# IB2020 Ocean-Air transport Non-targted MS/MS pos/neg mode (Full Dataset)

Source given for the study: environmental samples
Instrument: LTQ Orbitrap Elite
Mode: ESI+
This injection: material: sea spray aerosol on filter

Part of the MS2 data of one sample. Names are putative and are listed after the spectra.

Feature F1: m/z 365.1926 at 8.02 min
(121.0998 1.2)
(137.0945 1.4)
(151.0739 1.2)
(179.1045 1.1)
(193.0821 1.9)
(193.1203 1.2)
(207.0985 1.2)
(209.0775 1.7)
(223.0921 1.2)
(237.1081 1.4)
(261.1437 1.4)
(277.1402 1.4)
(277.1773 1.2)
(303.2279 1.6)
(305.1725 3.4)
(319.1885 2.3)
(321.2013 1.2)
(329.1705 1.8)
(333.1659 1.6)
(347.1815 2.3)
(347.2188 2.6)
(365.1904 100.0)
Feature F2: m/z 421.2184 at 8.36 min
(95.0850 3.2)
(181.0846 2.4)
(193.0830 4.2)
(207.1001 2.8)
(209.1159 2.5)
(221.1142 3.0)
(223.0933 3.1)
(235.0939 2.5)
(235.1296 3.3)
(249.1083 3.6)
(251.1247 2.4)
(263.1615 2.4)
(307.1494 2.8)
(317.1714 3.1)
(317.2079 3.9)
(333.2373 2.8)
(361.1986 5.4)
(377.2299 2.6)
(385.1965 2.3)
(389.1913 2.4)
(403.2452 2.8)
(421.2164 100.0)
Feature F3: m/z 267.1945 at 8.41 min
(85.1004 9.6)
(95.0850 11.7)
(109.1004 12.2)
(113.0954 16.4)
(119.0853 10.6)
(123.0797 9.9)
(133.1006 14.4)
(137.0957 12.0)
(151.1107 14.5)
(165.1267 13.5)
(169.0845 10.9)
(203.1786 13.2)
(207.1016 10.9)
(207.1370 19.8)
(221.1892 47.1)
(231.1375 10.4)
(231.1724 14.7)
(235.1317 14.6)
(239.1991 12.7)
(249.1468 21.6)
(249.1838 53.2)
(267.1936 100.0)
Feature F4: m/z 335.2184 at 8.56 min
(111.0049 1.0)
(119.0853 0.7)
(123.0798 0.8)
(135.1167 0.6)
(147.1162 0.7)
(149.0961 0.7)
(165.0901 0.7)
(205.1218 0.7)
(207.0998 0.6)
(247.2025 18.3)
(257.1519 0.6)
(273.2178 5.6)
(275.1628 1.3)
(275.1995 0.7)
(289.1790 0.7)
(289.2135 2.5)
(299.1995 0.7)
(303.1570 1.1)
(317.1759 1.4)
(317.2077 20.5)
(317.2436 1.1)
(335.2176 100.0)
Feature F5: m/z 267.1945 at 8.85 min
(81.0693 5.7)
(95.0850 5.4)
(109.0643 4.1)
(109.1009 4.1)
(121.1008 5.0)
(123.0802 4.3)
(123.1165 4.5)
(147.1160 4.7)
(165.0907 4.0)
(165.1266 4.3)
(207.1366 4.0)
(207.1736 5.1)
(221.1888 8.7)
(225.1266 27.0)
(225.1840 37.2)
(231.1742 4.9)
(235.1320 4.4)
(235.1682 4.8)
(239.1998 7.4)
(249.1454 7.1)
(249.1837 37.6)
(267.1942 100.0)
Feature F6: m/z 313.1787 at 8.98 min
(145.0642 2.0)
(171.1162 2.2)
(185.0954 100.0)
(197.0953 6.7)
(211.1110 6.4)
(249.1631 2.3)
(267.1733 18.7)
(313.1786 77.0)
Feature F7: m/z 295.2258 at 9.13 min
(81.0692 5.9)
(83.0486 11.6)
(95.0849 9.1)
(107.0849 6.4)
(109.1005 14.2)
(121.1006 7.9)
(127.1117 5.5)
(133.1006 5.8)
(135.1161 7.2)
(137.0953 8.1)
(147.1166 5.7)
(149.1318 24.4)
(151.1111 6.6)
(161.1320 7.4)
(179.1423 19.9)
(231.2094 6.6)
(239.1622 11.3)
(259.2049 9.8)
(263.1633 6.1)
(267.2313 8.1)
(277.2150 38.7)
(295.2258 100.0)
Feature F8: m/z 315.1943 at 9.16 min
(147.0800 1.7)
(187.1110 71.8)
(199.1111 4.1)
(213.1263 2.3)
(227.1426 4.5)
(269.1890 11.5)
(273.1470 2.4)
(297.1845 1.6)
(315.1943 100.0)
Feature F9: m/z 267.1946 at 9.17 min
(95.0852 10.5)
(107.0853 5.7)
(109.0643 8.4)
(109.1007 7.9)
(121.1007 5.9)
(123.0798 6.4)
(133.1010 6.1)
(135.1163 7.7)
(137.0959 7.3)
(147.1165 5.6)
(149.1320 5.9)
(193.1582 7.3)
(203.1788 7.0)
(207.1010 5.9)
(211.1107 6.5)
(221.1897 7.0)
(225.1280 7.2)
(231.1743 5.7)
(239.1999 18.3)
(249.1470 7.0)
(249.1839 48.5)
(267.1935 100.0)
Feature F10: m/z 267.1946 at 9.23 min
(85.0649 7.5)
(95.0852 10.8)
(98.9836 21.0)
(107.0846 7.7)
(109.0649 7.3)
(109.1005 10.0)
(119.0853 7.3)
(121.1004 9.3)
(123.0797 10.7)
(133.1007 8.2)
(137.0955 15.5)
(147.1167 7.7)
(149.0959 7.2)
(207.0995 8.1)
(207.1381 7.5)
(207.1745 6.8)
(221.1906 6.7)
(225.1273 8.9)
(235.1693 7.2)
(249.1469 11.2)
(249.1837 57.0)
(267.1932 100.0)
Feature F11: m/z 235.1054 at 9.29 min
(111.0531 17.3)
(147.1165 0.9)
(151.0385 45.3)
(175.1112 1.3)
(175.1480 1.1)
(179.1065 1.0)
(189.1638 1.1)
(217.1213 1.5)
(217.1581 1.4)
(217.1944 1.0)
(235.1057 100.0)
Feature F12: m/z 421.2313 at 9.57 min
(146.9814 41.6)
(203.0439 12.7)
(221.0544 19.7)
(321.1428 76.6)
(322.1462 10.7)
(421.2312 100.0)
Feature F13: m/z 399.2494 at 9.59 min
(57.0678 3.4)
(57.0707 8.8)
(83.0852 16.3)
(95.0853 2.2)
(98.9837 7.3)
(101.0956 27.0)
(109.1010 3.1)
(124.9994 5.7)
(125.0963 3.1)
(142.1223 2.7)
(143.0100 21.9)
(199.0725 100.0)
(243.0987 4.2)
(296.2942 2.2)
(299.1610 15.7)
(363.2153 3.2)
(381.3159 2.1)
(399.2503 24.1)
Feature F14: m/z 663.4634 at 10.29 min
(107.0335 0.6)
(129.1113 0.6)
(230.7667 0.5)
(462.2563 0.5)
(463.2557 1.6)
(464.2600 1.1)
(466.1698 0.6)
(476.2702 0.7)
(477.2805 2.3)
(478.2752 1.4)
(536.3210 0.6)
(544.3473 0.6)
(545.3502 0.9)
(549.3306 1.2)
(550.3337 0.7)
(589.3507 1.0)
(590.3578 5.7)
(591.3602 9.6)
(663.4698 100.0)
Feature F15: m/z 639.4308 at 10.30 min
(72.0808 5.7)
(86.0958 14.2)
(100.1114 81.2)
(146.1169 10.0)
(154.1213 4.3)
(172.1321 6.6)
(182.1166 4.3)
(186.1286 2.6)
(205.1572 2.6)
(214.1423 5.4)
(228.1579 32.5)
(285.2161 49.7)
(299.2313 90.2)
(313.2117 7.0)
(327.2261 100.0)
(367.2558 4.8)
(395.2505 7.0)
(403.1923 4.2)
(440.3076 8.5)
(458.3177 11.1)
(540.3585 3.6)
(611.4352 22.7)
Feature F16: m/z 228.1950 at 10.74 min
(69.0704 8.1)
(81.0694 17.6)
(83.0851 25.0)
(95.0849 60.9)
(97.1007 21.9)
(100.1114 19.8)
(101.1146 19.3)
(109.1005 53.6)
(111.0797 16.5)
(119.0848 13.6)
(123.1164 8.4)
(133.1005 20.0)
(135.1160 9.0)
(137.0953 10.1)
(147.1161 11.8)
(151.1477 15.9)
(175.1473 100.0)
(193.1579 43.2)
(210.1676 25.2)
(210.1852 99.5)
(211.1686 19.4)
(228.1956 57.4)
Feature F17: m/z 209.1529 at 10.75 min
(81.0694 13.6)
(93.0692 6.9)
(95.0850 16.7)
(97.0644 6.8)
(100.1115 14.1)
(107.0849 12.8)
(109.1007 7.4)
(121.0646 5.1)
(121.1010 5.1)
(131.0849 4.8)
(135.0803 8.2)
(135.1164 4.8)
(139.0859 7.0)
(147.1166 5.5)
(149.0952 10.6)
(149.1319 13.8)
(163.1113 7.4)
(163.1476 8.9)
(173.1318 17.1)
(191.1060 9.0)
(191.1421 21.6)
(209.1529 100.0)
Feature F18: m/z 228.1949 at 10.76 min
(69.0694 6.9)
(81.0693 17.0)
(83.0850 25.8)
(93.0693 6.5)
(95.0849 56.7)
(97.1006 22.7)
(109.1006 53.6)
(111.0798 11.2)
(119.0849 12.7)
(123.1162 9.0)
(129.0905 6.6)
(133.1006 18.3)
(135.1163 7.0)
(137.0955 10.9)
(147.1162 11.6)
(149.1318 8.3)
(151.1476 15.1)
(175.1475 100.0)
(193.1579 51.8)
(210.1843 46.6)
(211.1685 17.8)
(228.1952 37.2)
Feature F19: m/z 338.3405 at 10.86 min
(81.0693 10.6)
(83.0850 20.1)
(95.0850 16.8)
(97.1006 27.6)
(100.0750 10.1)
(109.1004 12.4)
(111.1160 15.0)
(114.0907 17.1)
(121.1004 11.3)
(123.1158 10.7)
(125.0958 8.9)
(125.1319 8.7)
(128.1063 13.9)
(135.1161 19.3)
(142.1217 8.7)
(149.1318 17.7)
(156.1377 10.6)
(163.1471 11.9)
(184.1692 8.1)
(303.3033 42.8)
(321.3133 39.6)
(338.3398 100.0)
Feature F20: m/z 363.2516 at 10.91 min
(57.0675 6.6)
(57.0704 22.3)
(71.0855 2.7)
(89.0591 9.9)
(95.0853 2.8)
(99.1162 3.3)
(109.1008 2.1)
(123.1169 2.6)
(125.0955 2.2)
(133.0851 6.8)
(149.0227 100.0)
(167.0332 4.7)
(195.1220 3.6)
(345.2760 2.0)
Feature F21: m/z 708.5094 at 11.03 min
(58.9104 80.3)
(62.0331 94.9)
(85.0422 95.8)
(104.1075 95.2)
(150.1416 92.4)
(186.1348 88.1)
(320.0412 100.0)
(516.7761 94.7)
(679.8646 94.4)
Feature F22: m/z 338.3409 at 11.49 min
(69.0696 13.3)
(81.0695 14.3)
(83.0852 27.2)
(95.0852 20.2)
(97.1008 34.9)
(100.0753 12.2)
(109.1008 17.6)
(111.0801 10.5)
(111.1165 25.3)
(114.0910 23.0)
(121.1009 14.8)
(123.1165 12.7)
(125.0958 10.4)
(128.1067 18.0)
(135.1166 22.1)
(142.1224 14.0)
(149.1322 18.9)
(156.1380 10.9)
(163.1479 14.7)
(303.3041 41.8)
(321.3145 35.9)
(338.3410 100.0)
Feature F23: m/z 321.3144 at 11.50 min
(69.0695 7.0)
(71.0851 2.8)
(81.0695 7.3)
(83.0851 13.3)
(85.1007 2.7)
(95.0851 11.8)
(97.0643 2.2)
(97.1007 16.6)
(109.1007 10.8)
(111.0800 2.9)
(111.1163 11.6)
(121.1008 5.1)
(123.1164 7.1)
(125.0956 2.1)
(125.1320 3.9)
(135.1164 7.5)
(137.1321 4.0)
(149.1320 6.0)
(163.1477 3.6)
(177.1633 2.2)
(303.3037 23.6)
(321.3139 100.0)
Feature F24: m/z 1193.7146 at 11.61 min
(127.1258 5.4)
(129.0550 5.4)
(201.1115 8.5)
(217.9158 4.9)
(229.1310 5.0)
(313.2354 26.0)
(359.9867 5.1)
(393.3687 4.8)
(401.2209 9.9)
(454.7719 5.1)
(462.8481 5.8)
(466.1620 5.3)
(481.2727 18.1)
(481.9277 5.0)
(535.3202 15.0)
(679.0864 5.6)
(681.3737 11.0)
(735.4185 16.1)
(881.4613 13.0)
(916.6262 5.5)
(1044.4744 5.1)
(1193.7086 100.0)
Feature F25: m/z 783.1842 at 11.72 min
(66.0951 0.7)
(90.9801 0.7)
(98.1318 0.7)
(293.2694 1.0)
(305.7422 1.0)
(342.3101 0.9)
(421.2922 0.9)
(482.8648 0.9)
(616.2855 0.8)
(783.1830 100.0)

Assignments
F1 (365.1926): Composition C18H30NaO6+; not identified further.
Fragment ions: 121.0998 C9H13+; 137.0945 C9H13O+; 151.0739 C9H11O2+; 193.0821 C9H14NaO3+; 207.0985 C10H16NaO3+; 209.0775 C9H14NaO4+; 223.0921 C10H16NaO4+; 237.1081 C11H18NaO4+; 261.1437 C14H22NaO3+; 277.1402 C14H22NaO4+ (loss of C4H8O2); 321.2013 C17H30NaO4+ (loss of CO2); 333.1659 C17H26NaO5+ (loss of CH4O); 347.1815 C18H28NaO5+ (loss of H2O); 365.1904 C18H30NaO6+ (precursor)
F2 (421.2184): Composition C21H34NaO7+; not identified further.
Fragment ions: 95.0850 C7H11+; 181.0846 C10H13O3+; 193.0830 C9H14NaO3+; 207.1001 C12H15O3+; 209.1159 C12H17O3+; 221.1142 C11H18NaO3+; 223.0933 C10H16NaO4+; 235.0939 C11H16NaO4+; 235.1296 C12H20NaO3+; 249.1083 C12H18NaO4+; 251.1247 C12H20NaO4+; 263.1615 C14H24NaO3+; 307.1494 C15H24NaO5+; 317.1714 C17H26NaO4+; 317.2079 C18H30NaO3+; 333.2373 C19H34NaO3+ (loss of C2O4); 377.2299 C20H34NaO5+ (loss of CO2); 389.1913 C20H30NaO6+ (loss of CH4O); 421.2164 C21H34NaO7+ (precursor)
F3 (267.1945): Composition C16H27O3+; not identified further.
Fragment ions: 85.1004 C6H13+; 95.0850 C7H11+; 109.1004 C8H13+; 113.0954 C7H13O+; 119.0853 C9H11+; 123.0797 C8H11O+; 133.1006 C10H13+; 137.0957 C9H13O+; 151.1107 C10H15O+; 165.1267 C11H17O+; 169.0845 C9H13O3+ (loss of C7H14); 203.1786 C15H23+ (loss of CH2O2 + H2O); 207.1370 C13H19O2+ (loss of C3H8O); 221.1892 C15H25O+ (loss of CH2O2); 231.1724 C16H23O+ (loss of 2 H2O); 239.1991 C15H27O2+ (loss of CO); 249.1838 C16H25O2+ (loss of H2O); 267.1936 C16H27O3+ (precursor)
F4 (335.2184): Ion C18H32NaO4+, likely [M+Na]+ of C18H32O4; structure open.
Fragment ions: 111.0049 C3H4NaO3+; 123.0798 C8H11O+; 247.2025 C15H28NaO+ (loss of C3H4O3); 273.2178 C17H30NaO+ (loss of CH2O3); 289.2135 C17H30NaO2+ (loss of CH2O2); 317.2077 C18H30NaO3+ (loss of H2O); 335.2176 C18H32NaO4+ (precursor)
F5 (267.1945): Composition C16H27O3+; not identified further.
Fragment ions: 81.0693 C6H9+; 95.0850 C7H11+; 109.0643 C7H9O+; 109.1009 C8H13+; 121.1008 C9H13+; 123.0802 C8H11O+; 123.1165 C9H15+; 147.1160 C11H15+; 165.0907 C10H13O2+; 165.1266 C11H17O+; 207.1366 C13H19O2+ (loss of C3H8O); 207.1736 C14H23O+ (loss of C2H4O2); 221.1888 C15H25O+ (loss of CH2O2); 225.1840 C14H25O2+ (loss of C2H2O); 231.1742 C16H23O+ (loss of 2 H2O); 235.1682 C15H23O2+ (loss of CH4O); 239.1998 C15H27O2+ (loss of CO); 249.1837 C16H25O2+ (loss of H2O); 267.1942 C16H27O3+ (precursor)
F6 (313.1787): Composition C20H25O3+; not identified further. Class: Prenol lipids.
Fragment ions: 185.0954 C13H13O+; 197.0953 C14H13O+; 211.1110 C15H15O+; 267.1733 C19H23O+ (loss of CH2O2); 313.1786 C20H25O3+ (precursor)
F7 (295.2258): Ion C18H31O3+, likely [M+H]+ of C18H30O3; structure open.
Fragment ions: 81.0692 C6H9+; 83.0486 C5H7O+; 95.0849 C7H11+; 107.0849 C8H11+; 109.1005 C8H13+; 121.1006 C9H13+; 127.1117 C8H15O+; 133.1006 C10H13+; 135.1161 C10H15+; 137.0953 C9H13O+; 147.1166 C11H15+; 149.1318 C11H17+; 151.1111 C10H15O+; 161.1320 C12H17+; 179.1423 C12H19O+; 231.2094 C17H27+ (loss of CH2O2 + H2O); 239.1622 C14H23O3+ (loss of C4H8); 259.2049 C18H27O+ (loss of 2 H2O); 267.2313 C17H31O2+ (loss of CO); 277.2150 C18H29O2+ (loss of H2O); 295.2258 C18H31O3+ (precursor)
F8 (315.1943): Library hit: 1,4a-dimethyl-9-oxo-7-propan-2-yl-3,4,10,10a-tetrahydro-2H-phenanthrene-1-carboxylic acid; C20H26O3; [M+H]+; OC(=O)C1(C)CCCC2(C)c3ccc(C(C)C)cc3C(=O)CC12. Compound class: Lipids and lipid-like molecules > Prenol lipids.
Fragment ions: 147.0800 C10H11O+; 187.1110 C13H15O+; 199.1111 C14H15O+; 213.1263 C15H17O+; 227.1426 C16H19O+ (loss of C4H8O2); 269.1890 C19H25O+ (loss of CH2O2); 273.1470 C17H21O3+ (loss of C3H6); 315.1943 C20H27O3+ (precursor)
F9 (267.1946): Composition C16H27O3+; not identified further.
Fragment ions: 95.0852 C7H11+; 107.0853 C8H11+; 109.0643 C7H9O+; 109.1007 C8H13+; 121.1007 C9H13+; 123.0798 C8H11O+; 133.1010 C10H13+; 135.1163 C10H15+; 137.0959 C9H13O+; 147.1165 C11H15+; 149.1320 C11H17+; 193.1582 C13H21O+ (loss of C3H6O2); 203.1788 C15H23+ (loss of CH2O2 + H2O); 221.1897 C15H25O+ (loss of CH2O2); 231.1743 C16H23O+ (loss of 2 H2O); 239.1999 C15H27O2+ (loss of CO); 249.1839 C16H25O2+ (loss of H2O); 267.1935 C16H27O3+ (precursor)
F10 (267.1946): Composition C16H27O3+; not identified further.
Fragment ions: 85.0649 C5H9O+; 95.0852 C7H11+; 107.0846 C8H11+; 109.0649 C7H9O+; 109.1005 C8H13+; 119.0853 C9H11+; 121.1004 C9H13+; 123.0797 C8H11O+; 133.1007 C10H13+; 137.0955 C9H13O+; 147.1167 C11H15+; 149.0959 C10H13O+; 207.1381 C13H19O2+ (loss of C3H8O); 207.1745 C14H23O+ (loss of C2H4O2); 235.1693 C15H23O2+ (loss of CH4O); 249.1837 C16H25O2+ (loss of H2O); 267.1932 C16H27O3+ (precursor)
F11 (235.1054): Not annotated.
F12 (421.2313): Ion C18H39NaO7P+, likely [M+Na]+ of C18H39O7P; structure open. Class: Organic phosphoric acids and derivatives.
Fragment ions: 146.9814 C2H5NaO4P+; 203.0439 C6H13NaO4P+; 221.0544 C6H15NaO5P+; 321.1428 C12H27NaO6P+; 421.2312 C18H39NaO7P+ (precursor)
Structure candidates for C18H39O7P [M+Na]+, most likely first: 0.17 Tri(butoxyethyl)phosphate, CCCCOCCOP(=O)(OCCOCCCC)OCCOCCCC; 0.83 other
F13 (399.2494): Neutral formula C18H39O7P ([M+H]+); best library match Tri(butoxyethyl)phosphate, SMILES CCCCOCCOP(=O)(OCCOCCCC)OCCOCCCC. Compound class: Organic acids and derivatives / Organic phosphoric acids and derivatives.
Fragment ions: 83.0852 C6H11+; 98.9837 H4O4P+; 101.0956 C6H13O+; 124.9994 C2H6O4P+; 143.0100 C2H8O5P+; 199.0725 C6H16O5P+; 243.0987 C8H20O6P+; 299.1610 C12H28O6P+; 399.2503 C18H40O7P+ (precursor)
F14 (663.4634): No confident match or formula.
F15 (639.4308): Ion C33H59N4O8+, likely [M+H]+ of C33H58N4O8; structure open. Class: Peptidomimetics.
Fragment ions: 72.0808 C4H10N+; 86.0958 C5H12N+; 100.1114 C6H14N+; 146.1169 C7H16NO2+; 154.1213 C9H16NO+; 172.1321 C9H18NO2+; 182.1166 C10H16NO2+; 214.1423 C11H20NO3+; 228.1579 C12H22NO3+; 285.2161 C15H29N2O3+; 299.2313 C16H31N2O3+; 313.2117 C16H29N2O4+; 327.2261 C17H31N2O4+; 367.2558 C20H35N2O4+; 395.2505 C21H35N2O5+; 611.4352 C32H59N4O7+ (loss of CO)
Structure candidates for C33H58N4O8 [M+H]+, most likely first: 0.30 Sporidesmolide-I, CC(C)CC1N=C(O)C(C(C)C)N=C(O)C(C(C)C)OC(=O)C(CC(C)C)N(C)C(=O)C(C(C)C)N=C(O)C(C(C)C)OC1=O; 0.15 CC(C)CC1NC(=O)C(C(C)C)NC(=O)CC(C)COC(=O)C(CC(C)C)N(C)C(=O)C(C(C)C)NC(=O)C(C(C)C)OC1=O; 0.55 other
F16 (228.1950): Composition C13H26NO2+; not identified further. Class: Fatty Acyls.
Fragment ions: 69.0704 C5H9+; 81.0694 C6H9+; 83.0851 C6H11+; 95.0849 C7H11+; 97.1007 C7H13+; 100.1114 C6H14N+; 109.1005 C8H13+; 111.0797 C7H11O+; 119.0848 C9H11+; 123.1164 C9H15+; 133.1005 C10H13+ (loss of C3H13NO2); 135.1160 C10H15+ (loss of C3H11NO2); 147.1161 C11H15+ (loss of C2H11NO2); 151.1477 C11H19+ (loss of C2H7NO2); 175.1473 C13H19+ (loss of 2 H2O + NH3); 193.1579 C13H21O+ (loss of H2O + NH3); 210.1852 C13H24NO+ (loss of H2O); 211.1686 C13H23O2+ (loss of NH3); 228.1956 C13H26NO2+ (precursor)
F17 (209.1529): Composition C13H21O2+; not identified further.
Fragment ions: 81.0694 C6H9+; 93.0692 C7H9+; 95.0850 C7H11+; 97.0644 C6H9O+; 107.0849 C8H11+; 109.1007 C8H13+; 121.0646 C8H9O+ (loss of C5H12O); 121.1010 C9H13+ (loss of C4H8O2); 131.0849 C10H11+ (loss of C3H10O2); 135.0803 C9H11O+ (loss of C4H10O); 135.1164 C10H15+ (loss of C3H6O2); 147.1166 C11H15+ (loss of C2H6O2); 149.0952 C10H13O+ (loss of C3H8O); 149.1319 C11H17+ (loss of C2H4O2); 163.1113 C11H15O+ (loss of C2H6O); 163.1476 C12H19+ (loss of CH2O2); 173.1318 C13H17+ (loss of 2 H2O); 191.1421 C13H19O+ (loss of H2O); 209.1529 C13H21O2+ (precursor)
F18 (228.1949): Composition C13H26NO2+; not identified further. Class: Fatty Acyls.
Fragment ions: 69.0694 C5H9+; 81.0693 C6H9+; 83.0850 C6H11+; 93.0693 C7H9+; 95.0849 C7H11+; 97.1006 C7H13+; 109.1006 C8H13+; 111.0798 C7H11O+; 119.0849 C9H11+; 123.1162 C9H15+; 129.0905 C7H13O2+ (loss of C6H13N); 133.1006 C10H13+ (loss of C3H13NO2); 135.1163 C10H15+ (loss of C3H11NO2); 147.1162 C11H15+ (loss of C2H11NO2); 149.1318 C11H17+ (loss of C2H9NO2); 151.1476 C11H19+ (loss of C2H7NO2); 175.1475 C13H19+ (loss of 2 H2O + NH3); 193.1579 C13H21O+ (loss of H2O + NH3); 210.1843 C13H24NO+ (loss of H2O); 211.1685 C13H23O2+ (loss of NH3); 228.1952 C13H26NO2+ (precursor)
F19 (338.3405): FA 22:1 amide, C22H43NO, [M+H]+ (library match).
Fragment ions: 81.0693 C6H9+; 83.0850 C6H11+; 95.0850 C7H11+; 97.1006 C7H13+; 100.0750 C5H10NO+; 109.1004 C8H13+; 111.1160 C8H15+; 114.0907 C6H12NO+; 121.1004 C9H13+; 123.1158 C9H15+; 125.0958 C8H13O+; 125.1319 C9H17+; 128.1063 C7H14NO+; 135.1161 C10H15+; 142.1217 C8H16NO+; 149.1318 C11H17+; 156.1377 C9H18NO+; 163.1471 C12H19+; 184.1692 C11H22NO+; 303.3033 C22H39+ (loss of H2O + NH3); 321.3133 C22H41O+ (loss of NH3); 338.3398 C22H44NO+ (precursor)
F20 (363.2516): Ion C22H35O4+, likely [M+H]+ of C22H34O4; structure open.
Fragment ions: 57.0704 C4H9+; 149.0227 C8H5O3+; 167.0332 C8H7O4+
Structure candidates for C22H34O4 [M+H]+, most likely first: 0.20 Diisoheptyl phthalate, CC(C)CCCCOC(=O)c1ccccc1C(=O)OCCCCC(C)C; 0.20 Diheptyl phthalate, CCCCCCCOC(=O)c1ccccc1C(=O)OCCCCCCC; 0.05 bis(2,4-dimethylpentan-3-yl) benzene-1,2-dicarboxylate, CC(C)C(OC(=O)c1ccccc1C(=O)OC(C(C)C)C(C)C)C(C)C; 0.55 other
F21 (708.5094): No confident match or formula.
F22 (338.3409): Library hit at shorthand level: FA 22:1 amide | C22H43NO | [M+H]+. Class: fatty acid amide.
Fragment ions: 69.0696 C5H9+; 81.0695 C6H9+; 83.0852 C6H11+; 95.0852 C7H11+; 97.1008 C7H13+; 100.0753 C5H10NO+; 109.1008 C8H13+; 111.0801 C7H11O+; 111.1165 C8H15+; 114.0910 C6H12NO+; 121.1009 C9H13+; 123.1165 C9H15+; 125.0958 C8H13O+; 128.1067 C7H14NO+; 135.1166 C10H15+; 142.1224 C8H16NO+; 149.1322 C11H17+; 156.1380 C9H18NO+; 163.1479 C12H19+; 303.3041 C22H39+ (loss of H2O + NH3); 321.3145 C22H41O+ (loss of NH3); 338.3410 C22H44NO+ (precursor)
F23 (321.3144): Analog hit: FA 18:1 | [M+H-H2O]+ | delta +56.0626 | +C4H8. (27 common, 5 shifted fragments) Ion formula C22H41O+. Likely change: C4H8 more (longer chain). May be an in-source fragment of F22.
Fragment ions: 69.0695 C5H9+; 71.0851 C5H11+; 81.0695 C6H9+; 83.0851 C6H11+; 85.1007 C6H13+; 95.0851 C7H11+; 97.0643 C6H9O+; 97.1007 C7H13+; 109.1007 C8H13+; 111.0800 C7H11O+; 111.1163 C8H15+; 121.1008 C9H13+; 123.1164 C9H15+; 125.0956 C8H13O+; 125.1320 C9H17+; 135.1164 C10H15+; 137.1321 C10H17+; 149.1320 C11H17+; 163.1477 C12H19+; 177.1633 C13H21+; 303.3037 C22H39+ (loss of H2O); 321.3139 C22H41O+ (precursor)
F24 (1193.7146): Unknown.
F25 (783.1842): Unknown.
